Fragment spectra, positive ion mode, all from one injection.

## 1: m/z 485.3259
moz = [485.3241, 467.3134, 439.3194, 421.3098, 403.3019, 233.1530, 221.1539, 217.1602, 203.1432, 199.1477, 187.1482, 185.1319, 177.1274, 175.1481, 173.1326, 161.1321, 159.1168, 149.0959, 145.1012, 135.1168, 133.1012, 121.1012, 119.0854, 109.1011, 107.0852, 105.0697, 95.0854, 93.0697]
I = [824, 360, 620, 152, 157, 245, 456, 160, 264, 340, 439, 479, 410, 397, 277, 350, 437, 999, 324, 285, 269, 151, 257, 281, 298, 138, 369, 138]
Level 3: related to the [M+H-H2O]+ ion of Asiatic Acid, CC1CCC2(C(=O)O)CCC3(C)C(=CCC4C5(C)CC(O)C(O)C(C)(CO)C5CCC43C)C2C1C, with +O -H2 (+13.9793 Da). That gives C30H45O5+. The link is tentative. tR 5.6 min.
Peak formulas, by exact mass: 485.3241: precursor; 467.3134: C30H43O4+; 439.3194: C29H43O3+; 421.3098: C29H41O2+; 233.1530: C15H21O2+; 203.1432: C14H19O+; 199.1477: C15H19+; 187.1482: C14H19+; 177.1274: C12H17O+; 175.1481: C13H19+; 173.1326: C13H17+; 161.1321: C12H17+; 159.1168: C12H15+; 149.0959: C10H13O+; 145.1012: C11H13+; 135.1168: C10H15+; 133.1012: C10H13+; 121.1012: C9H13+; 119.0854: C9H11+; 109.1011: C8H13+; 107.0852: C8H11+; 105.0697: C8H9+; 95.0854: C7H11+; 93.0697: C7H9+

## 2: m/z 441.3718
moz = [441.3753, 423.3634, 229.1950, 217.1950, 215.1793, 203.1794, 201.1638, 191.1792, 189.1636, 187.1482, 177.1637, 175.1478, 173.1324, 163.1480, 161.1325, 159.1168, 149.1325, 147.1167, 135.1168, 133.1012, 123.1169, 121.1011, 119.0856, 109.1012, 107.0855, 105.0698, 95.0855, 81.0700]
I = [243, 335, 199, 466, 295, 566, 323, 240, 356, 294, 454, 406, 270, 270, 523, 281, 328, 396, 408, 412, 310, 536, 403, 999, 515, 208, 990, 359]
Ion formula C30H49O2+; adduct and structure open. Likely class: Prenol lipids. Estimated probability 1.00. tR 6.4 min.
Peak formulas, by exact mass: 441.3753: precursor; 423.3634: C30H47O+; 229.1950: C17H25+; 217.1950: C16H25+; 215.1793: C16H23+; 203.1794: C15H23+; 201.1638: C15H21+; 191.1792: C14H23+; 189.1636: C14H21+; 187.1482: C14H19+; 177.1637: C13H21+; 175.1478: C13H19+; 173.1324: C13H17+; 163.1480: C12H19+; 161.1325: C12H17+; 159.1168: C12H15+; 149.1325: C11H17+; 147.1167: C11H15+; 135.1168: C10H15+; 133.1012: C10H13+; 123.1169: C9H15+; 121.1011: C9H13+; 119.0856: C9H11+; 109.1012: C8H13+; 107.0855: C8H11+; 105.0698: C8H9+; 95.0855: C7H11+; 81.0700: C6H9+

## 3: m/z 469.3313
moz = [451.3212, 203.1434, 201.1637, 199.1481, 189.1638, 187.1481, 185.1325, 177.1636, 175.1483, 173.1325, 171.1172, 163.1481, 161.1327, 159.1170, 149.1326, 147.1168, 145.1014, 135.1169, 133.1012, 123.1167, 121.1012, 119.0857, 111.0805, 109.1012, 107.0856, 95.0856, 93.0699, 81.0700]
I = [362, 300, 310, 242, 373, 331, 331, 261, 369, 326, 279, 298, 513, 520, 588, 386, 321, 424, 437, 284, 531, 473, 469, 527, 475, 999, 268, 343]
Ion formula C30H45O4+; adduct and structure open. Likely class: Prenol lipids. Estimated probability 1.00. tR 5.7 min.
Peak formulas, by exact mass: 451.3212: C30H43O3+; 203.1434: C14H19O+; 201.1637: C15H21+; 199.1481: C15H19+; 189.1638: C14H21+; 187.1481: C14H19+; 185.1325: C14H17+; 177.1636: C13H21+; 175.1483: C13H19+; 173.1325: C13H17+; 171.1172: C13H15+; 163.1481: C12H19+; 161.1327: C12H17+; 159.1170: C12H15+; 149.1326: C11H17+; 147.1168: C11H15+; 145.1014: C11H13+; 135.1169: C10H15+; 133.1012: C10H13+; 123.1167: C9H15+; 121.1012: C9H13+; 119.0857: C9H11+; 111.0805: C7H11O+; 109.1012: C8H13+; 107.0856: C8H11+; 95.0856: C7H11+; 93.0699: C7H9+; 81.0700: C6H9+

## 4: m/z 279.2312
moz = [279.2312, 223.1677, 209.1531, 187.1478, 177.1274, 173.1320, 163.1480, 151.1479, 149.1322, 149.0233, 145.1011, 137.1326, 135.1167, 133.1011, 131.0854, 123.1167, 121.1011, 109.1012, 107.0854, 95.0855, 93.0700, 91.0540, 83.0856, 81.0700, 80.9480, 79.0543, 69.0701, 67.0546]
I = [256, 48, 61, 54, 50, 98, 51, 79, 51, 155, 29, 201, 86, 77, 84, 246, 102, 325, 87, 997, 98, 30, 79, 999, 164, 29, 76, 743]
Ion formula C18H31O2+; adduct and structure open. Likely class: Fatty Acyls. Estimated probability 1.00. tR 6.3 min.
Peak formulas, by exact mass: 279.2312: precursor; 209.1531: C13H21O2+; 177.1274: C12H17O+; 163.1480: C12H19+; 151.1479: C11H19+; 149.1322: C11H17+; 137.1326: C10H17+; 135.1167: C10H15+; 133.1011: C10H13+; 131.0854: C10H11+; 123.1167: C9H15+; 121.1011: C9H13+; 109.1012: C8H13+; 107.0854: C8H11+; 95.0855: C7H11+; 93.0700: C7H9+; 83.0856: C6H11+; 81.0700: C6H9+; 69.0701: C5H9+; 67.0546: C5H7+

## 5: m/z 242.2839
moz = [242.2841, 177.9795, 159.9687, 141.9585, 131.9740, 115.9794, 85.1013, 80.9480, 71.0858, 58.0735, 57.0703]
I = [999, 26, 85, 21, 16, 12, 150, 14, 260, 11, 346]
Ion formula C16H36N+; adduct and structure open. Likely class: Organonitrogen compounds. Estimated probability 1.00. tR 6.7 min.
Peak formulas, by exact mass: 242.2841: precursor; 85.1013: C6H13+; 71.0858: C5H11+; 57.0703: C4H9+

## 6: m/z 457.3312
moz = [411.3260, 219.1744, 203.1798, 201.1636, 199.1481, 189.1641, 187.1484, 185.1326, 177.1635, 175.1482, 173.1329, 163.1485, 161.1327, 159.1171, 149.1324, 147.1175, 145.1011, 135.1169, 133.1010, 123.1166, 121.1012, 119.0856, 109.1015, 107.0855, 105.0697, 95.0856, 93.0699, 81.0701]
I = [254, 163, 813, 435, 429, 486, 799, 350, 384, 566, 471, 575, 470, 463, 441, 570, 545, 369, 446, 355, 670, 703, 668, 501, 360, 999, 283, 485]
Level 3: related to the [M+H]+ ion of Betulonic acid, C=C(C)C1CCC2(C(=O)O)CCC3(C)C(CCC4C5(C)CCC(=O)C(C)(C)C5CCC43C)C12, with +O -CH2 (+1.9793 Da). So [M+H]+ of C29H44O4. The formula is firmer than the structure. tR 5.6 min.
Peak formulas, by exact mass: 411.3260: C28H43O2+; 203.1798: C15H23+; 201.1636: C15H21+; 189.1641: C14H21+; 187.1484: C14H19+; 185.1326: C14H17+; 177.1635: C13H21+; 175.1482: C13H19+; 173.1329: C13H17+; 163.1485: C12H19+; 161.1327: C12H17+; 159.1171: C12H15+; 149.1324: C11H17+; 147.1175: C11H15+; 145.1011: C11H13+; 135.1169: C10H15+; 133.1010: C10H13+; 123.1166: C9H15+; 121.1012: C9H13+; 119.0856: C9H11+; 109.1015: C8H13+; 107.0855: C8H11+; 105.0697: C8H9+; 95.0856: C7H11+; 93.0699: C7H9+; 81.0701: C6H9+

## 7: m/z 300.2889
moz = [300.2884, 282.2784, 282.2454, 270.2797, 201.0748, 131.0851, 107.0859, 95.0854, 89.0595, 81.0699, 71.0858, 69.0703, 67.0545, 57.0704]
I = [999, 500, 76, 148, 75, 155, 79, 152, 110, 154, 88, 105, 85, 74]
Ion formula C18H38NO2+; adduct and structure open. Estimated probability 0.99. tR 6.1 min.
Peak formulas, by exact mass: 300.2884: precursor; 282.2784: C18H36NO+; 270.2797: C17H36NO+; 107.0859: C8H11+; 95.0854: C7H11+; 81.0699: C6H9+; 71.0858: C5H11+; 69.0703: C5H9+; 67.0545: C5H7+; 57.0704: C4H9+
Chance of each structure for C18H37NO2 [M+H]+: 3-dehydro-sphinganine, CCCCCCCCCCCCCCCC(=O)C(N)CO: 0.14; not listed: 0.86

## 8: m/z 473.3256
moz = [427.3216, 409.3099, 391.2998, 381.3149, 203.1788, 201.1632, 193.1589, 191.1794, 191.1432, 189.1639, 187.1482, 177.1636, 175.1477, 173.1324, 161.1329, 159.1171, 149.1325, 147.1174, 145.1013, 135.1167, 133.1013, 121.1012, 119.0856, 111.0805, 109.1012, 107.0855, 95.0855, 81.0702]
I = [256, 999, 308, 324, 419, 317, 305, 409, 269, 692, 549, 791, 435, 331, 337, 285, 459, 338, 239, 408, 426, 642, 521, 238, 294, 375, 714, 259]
Level 3: related to the [M+H]+ ion of Platanic acid, CC(=O)C1CCC2(C(=O)O)CCC3(C)C(CCC4C5(C)CCC(O)C(C)(C)C5CCC43C)C12, with +O -H2 (+13.9793 Da). Formula C29H44O5, [M+H]+. Most simply CH2 oxidized to a carbonyl, position undetermined. The formula is firmer than the structure. tR 5.8 min.
Peak formulas, by exact mass: 427.3216: C28H43O3+; 409.3099: C28H41O2+; 391.2998: C28H39O+; 203.1788: C15H23+; 201.1632: C15H21+; 191.1794: C14H23+; 191.1432: C13H19O+; 189.1639: C14H21+; 187.1482: C14H19+; 177.1636: C13H21+; 175.1477: C13H19+; 173.1324: C13H17+; 161.1329: C12H17+; 159.1171: C12H15+; 149.1325: C11H17+; 147.1174: C11H15+; 145.1013: C11H13+; 135.1167: C10H15+; 133.1013: C10H13+; 121.1012: C9H13+; 119.0856: C9H11+; 109.1012: C8H13+; 107.0855: C8H11+; 95.0855: C7H11+; 81.0702: C6H9+

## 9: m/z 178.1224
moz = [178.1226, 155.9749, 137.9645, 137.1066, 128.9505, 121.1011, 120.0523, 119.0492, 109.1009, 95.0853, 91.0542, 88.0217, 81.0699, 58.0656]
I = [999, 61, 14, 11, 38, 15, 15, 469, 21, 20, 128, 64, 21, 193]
Ion formula C11H16NO+; adduct and structure open. Estimated probability 1.00. tR 6.3 min.
Peak formulas, by exact mass: 178.1226: precursor; 119.0492: C8H7O+; 109.1009: C8H13+; 95.0853: C7H11+; 91.0542: C7H7+; 81.0699: C6H9+; 58.0656: C3H8N+
Chance of each structure for C11H16NO [M]+: (3-formylphenyl)methyl-trimethylazanium, C[N+](C)(C)Cc1cccc(C=O)c1: 0.34; (2-formylphenyl)methyl-trimethylazanium, C[N+](C)(C)Cc1ccccc1C=O: 0.27; trimethyl(phenacyl)azanium, C[N+](C)(C)CC(=O)c1ccccc1: 0.16; (4-formylphenyl)methyl-trimethylazanium, C[N+](C)(C)Cc1ccc(C=O)cc1: 0.04; not listed: 0.19

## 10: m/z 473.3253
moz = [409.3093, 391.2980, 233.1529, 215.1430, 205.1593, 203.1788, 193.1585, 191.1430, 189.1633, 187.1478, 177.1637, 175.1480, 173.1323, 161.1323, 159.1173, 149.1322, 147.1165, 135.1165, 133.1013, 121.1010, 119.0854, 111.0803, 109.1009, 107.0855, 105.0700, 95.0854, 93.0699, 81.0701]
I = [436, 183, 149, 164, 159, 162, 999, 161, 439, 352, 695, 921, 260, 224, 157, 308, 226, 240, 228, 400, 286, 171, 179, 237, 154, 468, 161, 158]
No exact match. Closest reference: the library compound, C=C(C)C1CCC2(C(=O)O)CCC3(C)C(CCC4C5(C)CCC(=O)C(C)(C)C5C(O)CC43C)C12 ([M+H]+ 471.3469), shifted by +1.9793 (+O -CH2). Formula C29H44O5, [M+H]+. Treat the relationship as a lead only. tR 6.1 min.
Peak formulas, by exact mass: 409.3093: C28H41O2+; 391.2980: C28H39O+; 233.1529: C15H21O2+; 215.1430: C15H19O+; 205.1593: C14H21O+; 203.1788: C15H23+; 193.1585: C13H21O+; 191.1430: C13H19O+; 189.1633: C14H21+; 187.1478: C14H19+; 177.1637: C13H21+; 175.1480: C13H19+; 173.1323: C13H17+; 161.1323: C12H17+; 159.1173: C12H15+; 149.1322: C11H17+; 147.1165: C11H15+; 135.1165: C10H15+; 133.1013: C10H13+; 121.1010: C9H13+; 119.0854: C9H11+; 111.0803: C7H11O+; 109.1009: C8H13+; 107.0855: C8H11+; 105.0700: C8H9+; 95.0854: C7H11+; 93.0699: C7H9+; 81.0701: C6H9+

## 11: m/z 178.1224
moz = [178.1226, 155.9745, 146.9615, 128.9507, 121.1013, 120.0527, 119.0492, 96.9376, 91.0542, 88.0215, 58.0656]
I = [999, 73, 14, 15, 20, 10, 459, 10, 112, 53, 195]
Ion formula C11H16NO+; adduct and structure open. Estimated probability 1.00. tR 6.0 min.
Peak formulas, by exact mass: 178.1226: precursor; 121.1013: C9H13+; 119.0492: C8H7O+; 91.0542: C7H7+; 58.0656: C3H8N+
Chance of each structure for C11H16NO [M]+: (3-formylphenyl)methyl-trimethylazanium, C[N+](C)(C)Cc1cccc(C=O)c1: 0.34; (2-formylphenyl)methyl-trimethylazanium, C[N+](C)(C)Cc1ccccc1C=O: 0.27; trimethyl(phenacyl)azanium, C[N+](C)(C)CC(=O)c1ccccc1: 0.16; (4-formylphenyl)methyl-trimethylazanium, C[N+](C)(C)Cc1ccc(C=O)cc1: 0.04; not listed: 0.19

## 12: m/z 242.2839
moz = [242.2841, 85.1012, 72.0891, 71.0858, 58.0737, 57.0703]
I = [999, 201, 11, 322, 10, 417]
Ion formula C16H36N+; adduct and structure open. Likely class: Organonitrogen compounds. Estimated probability 1.00. tR 6.3 min.
Peak formulas, by exact mass: 242.2841: precursor; 85.1012: C6H13+; 71.0858: C5H11+; 57.0703: C4H9+

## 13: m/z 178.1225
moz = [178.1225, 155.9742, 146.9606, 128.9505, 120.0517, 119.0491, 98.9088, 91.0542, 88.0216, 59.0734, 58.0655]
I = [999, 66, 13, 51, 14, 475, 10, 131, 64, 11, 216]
Ion formula C11H16NO+; adduct and structure open. Estimated probability 1.00. tR 6.6 min.
Peak formulas, by exact mass: 178.1225: precursor; 119.0491: C8H7O+; 91.0542: C7H7+; 58.0655: C3H8N+
Chance of each structure for C11H16NO [M]+: (3-formylphenyl)methyl-trimethylazanium, C[N+](C)(C)Cc1cccc(C=O)c1: 0.34; (2-formylphenyl)methyl-trimethylazanium, C[N+](C)(C)Cc1ccccc1C=O: 0.27; trimethyl(phenacyl)azanium, C[N+](C)(C)CC(=O)c1ccccc1: 0.16; (4-formylphenyl)methyl-trimethylazanium, C[N+](C)(C)Cc1ccc(C=O)cc1: 0.04; not listed: 0.19

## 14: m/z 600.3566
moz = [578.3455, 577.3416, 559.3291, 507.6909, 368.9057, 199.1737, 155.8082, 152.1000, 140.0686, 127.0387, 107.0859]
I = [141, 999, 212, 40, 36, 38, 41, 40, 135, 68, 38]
Unassigned. tR 6.3 min.

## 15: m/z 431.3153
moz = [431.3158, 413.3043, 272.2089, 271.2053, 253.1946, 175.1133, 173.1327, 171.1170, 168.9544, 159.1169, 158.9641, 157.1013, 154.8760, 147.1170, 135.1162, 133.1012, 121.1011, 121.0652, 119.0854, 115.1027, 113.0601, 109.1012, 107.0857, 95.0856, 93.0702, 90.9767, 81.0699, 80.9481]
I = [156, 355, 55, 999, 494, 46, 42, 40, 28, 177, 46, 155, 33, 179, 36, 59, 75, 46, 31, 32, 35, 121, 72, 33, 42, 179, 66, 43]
Ion formula C27H43O4+; adduct and structure open. Likely class: Steroids and steroid derivatives. Estimated probability 1.00. tR 6.2 min.
Peak formulas, by exact mass: 431.3158: precursor; 413.3043: C27H41O3+; 271.2053: C19H27O+; 253.1946: C19H25+; 173.1327: C13H17+; 171.1170: C13H15+; 159.1169: C12H15+; 157.1013: C12H13+; 147.1170: C11H15+; 133.1012: C10H13+; 121.1011: C9H13+; 121.0652: C8H9O+; 109.1012: C8H13+; 107.0857: C8H11+; 93.0702: C7H9+; 81.0699: C6H9+

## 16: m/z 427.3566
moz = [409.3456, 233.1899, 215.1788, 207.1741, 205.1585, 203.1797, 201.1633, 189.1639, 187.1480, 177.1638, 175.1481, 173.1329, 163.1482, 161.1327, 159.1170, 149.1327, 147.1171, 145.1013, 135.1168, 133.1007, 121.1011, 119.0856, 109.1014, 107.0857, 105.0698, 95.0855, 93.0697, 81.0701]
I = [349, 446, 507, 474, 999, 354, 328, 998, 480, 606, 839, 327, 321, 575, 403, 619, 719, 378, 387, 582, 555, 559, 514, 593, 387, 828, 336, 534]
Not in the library, but it fragments like a known compound (CC(=CCCC(C)C1CCC2(C)C3=CCC4C(C)(C)C(=O)CCC4(C)C3CCC12C)C(=O)O) offset by -27.9949 = -CO. So [M+H]+ of C29H46O2. The link is tentative. tR 6.7 min.
Peak formulas, by exact mass: 409.3456: C29H45O+; 215.1788: C16H23+; 207.1741: C14H23O+; 205.1585: C14H21O+; 203.1797: C15H23+; 201.1633: C15H21+; 189.1639: C14H21+; 187.1480: C14H19+; 177.1638: C13H21+; 175.1481: C13H19+; 173.1329: C13H17+; 163.1482: C12H19+; 161.1327: C12H17+; 159.1170: C12H15+; 149.1327: C11H17+; 147.1171: C11H15+; 145.1013: C11H13+; 135.1168: C10H15+; 133.1007: C10H13+; 121.1011: C9H13+; 119.0856: C9H11+; 109.1014: C8H13+; 107.0857: C8H11+; 105.0698: C8H9+; 95.0855: C7H11+; 93.0697: C7H9+; 81.0701: C6H9+

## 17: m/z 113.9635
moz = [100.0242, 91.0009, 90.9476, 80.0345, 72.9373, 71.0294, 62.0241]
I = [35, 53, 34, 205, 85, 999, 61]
No confident match or formula. tR 6.6 min.

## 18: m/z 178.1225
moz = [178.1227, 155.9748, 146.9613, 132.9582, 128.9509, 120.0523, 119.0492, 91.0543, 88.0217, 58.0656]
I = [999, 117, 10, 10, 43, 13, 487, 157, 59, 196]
Ion formula C11H16NO+; adduct and structure open. Estimated probability 1.00. tR 5.7 min.
Peak formulas, by exact mass: 178.1227: precursor; 119.0492: C8H7O+; 91.0543: C7H7+; 58.0656: C3H8N+
Chance of each structure for C11H16NO [M]+: (3-formylphenyl)methyl-trimethylazanium, C[N+](C)(C)Cc1cccc(C=O)c1: 0.34; (2-formylphenyl)methyl-trimethylazanium, C[N+](C)(C)Cc1ccccc1C=O: 0.27; trimethyl(phenacyl)azanium, C[N+](C)(C)CC(=O)c1ccccc1: 0.16; (4-formylphenyl)methyl-trimethylazanium, C[N+](C)(C)Cc1ccc(C=O)cc1: 0.04; not listed: 0.19

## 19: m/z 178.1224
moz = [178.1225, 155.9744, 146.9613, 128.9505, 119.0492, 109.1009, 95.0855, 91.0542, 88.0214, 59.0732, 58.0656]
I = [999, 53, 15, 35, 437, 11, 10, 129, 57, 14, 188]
Ion formula C11H16NO+; adduct and structure open. Estimated probability 1.00. tR 6.5 min.
Peak formulas, by exact mass: 178.1225: precursor; 119.0492: C8H7O+; 91.0542: C7H7+; 58.0656: C3H8N+
Chance of each structure for C11H16NO [M]+: (3-formylphenyl)methyl-trimethylazanium, C[N+](C)(C)Cc1cccc(C=O)c1: 0.34; (2-formylphenyl)methyl-trimethylazanium, C[N+](C)(C)Cc1ccccc1C=O: 0.27; trimethyl(phenacyl)azanium, C[N+](C)(C)CC(=O)c1ccccc1: 0.16; (4-formylphenyl)methyl-trimethylazanium, C[N+](C)(C)Cc1ccc(C=O)cc1: 0.04; not listed: 0.19

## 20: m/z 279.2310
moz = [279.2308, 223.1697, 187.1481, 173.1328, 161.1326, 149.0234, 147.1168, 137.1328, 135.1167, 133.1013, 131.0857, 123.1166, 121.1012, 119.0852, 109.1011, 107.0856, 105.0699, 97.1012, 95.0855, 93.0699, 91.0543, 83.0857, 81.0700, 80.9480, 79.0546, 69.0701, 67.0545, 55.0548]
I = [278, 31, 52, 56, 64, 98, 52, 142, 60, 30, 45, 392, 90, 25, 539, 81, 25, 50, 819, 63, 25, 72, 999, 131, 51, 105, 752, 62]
Ion formula C18H31O2+; adduct and structure open. Likely class: Fatty Acyls. Estimated probability 1.00. tR 6.1 min.
Peak formulas, by exact mass: 279.2308: precursor; 161.1326: C12H17+; 147.1168: C11H15+; 137.1328: C10H17+; 135.1167: C10H15+; 131.0857: C10H11+; 123.1166: C9H15+; 121.1012: C9H13+; 109.1011: C8H13+; 107.0856: C8H11+; 97.1012: C7H13+; 95.0855: C7H11+; 93.0699: C7H9+; 83.0857: C6H11+; 81.0700: C6H9+; 79.0546: C6H7+; 69.0701: C5H9+; 67.0545: C5H7+; 55.0548: C4H7+

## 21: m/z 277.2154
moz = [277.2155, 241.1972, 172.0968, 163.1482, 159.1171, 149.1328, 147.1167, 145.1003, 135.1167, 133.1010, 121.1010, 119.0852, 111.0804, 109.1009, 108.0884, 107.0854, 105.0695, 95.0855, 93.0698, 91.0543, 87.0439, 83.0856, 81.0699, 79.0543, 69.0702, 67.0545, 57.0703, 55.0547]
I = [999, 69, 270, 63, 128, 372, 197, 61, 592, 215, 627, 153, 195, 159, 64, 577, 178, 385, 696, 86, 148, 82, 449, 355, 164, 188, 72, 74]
Ion formula C18H29O2+; adduct and structure open. Likely class: Fatty Acyls. Estimated probability 1.00. tR 6.4 min.
Peak formulas, by exact mass: 277.2155: precursor; 163.1482: C12H19+; 159.1171: C12H15+; 149.1328: C11H17+; 147.1167: C11H15+; 145.1003: C11H13+; 135.1167: C10H15+; 133.1010: C10H13+; 121.1010: C9H13+; 119.0852: C9H11+; 111.0804: C7H11O+; 109.1009: C8H13+; 107.0854: C8H11+; 105.0695: C8H9+; 95.0855: C7H11+; 93.0698: C7H9+; 91.0543: C7H7+; 87.0439: C4H7O2+; 83.0856: C6H11+; 81.0699: C6H9+; 79.0543: C6H7+; 69.0702: C5H9+; 67.0545: C5H7+; 57.0703: C4H9+; 55.0547: C4H7+

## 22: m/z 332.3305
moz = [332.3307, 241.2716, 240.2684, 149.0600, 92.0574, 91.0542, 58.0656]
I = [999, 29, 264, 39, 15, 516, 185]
Ion formula C23H42N+; adduct and structure open. Likely class: Benzene and substituted derivatives. Estimated probability 1.00. tR 6.7 min.
Peak formulas, by exact mass: 332.3307: precursor; 240.2684: C16H34N+; 91.0542: C7H7+; 58.0656: C3H8N+

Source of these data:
Sample origin: Mus musculus
Instrument: Q Exactive
Preparation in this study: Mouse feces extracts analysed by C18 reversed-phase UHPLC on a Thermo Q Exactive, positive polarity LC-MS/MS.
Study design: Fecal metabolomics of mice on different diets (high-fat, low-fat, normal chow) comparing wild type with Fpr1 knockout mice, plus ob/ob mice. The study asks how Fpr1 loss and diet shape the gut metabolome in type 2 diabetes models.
This injection: medium: normal chow diet; material: feces; genotype: wild type
Study: SEED - Fpr1
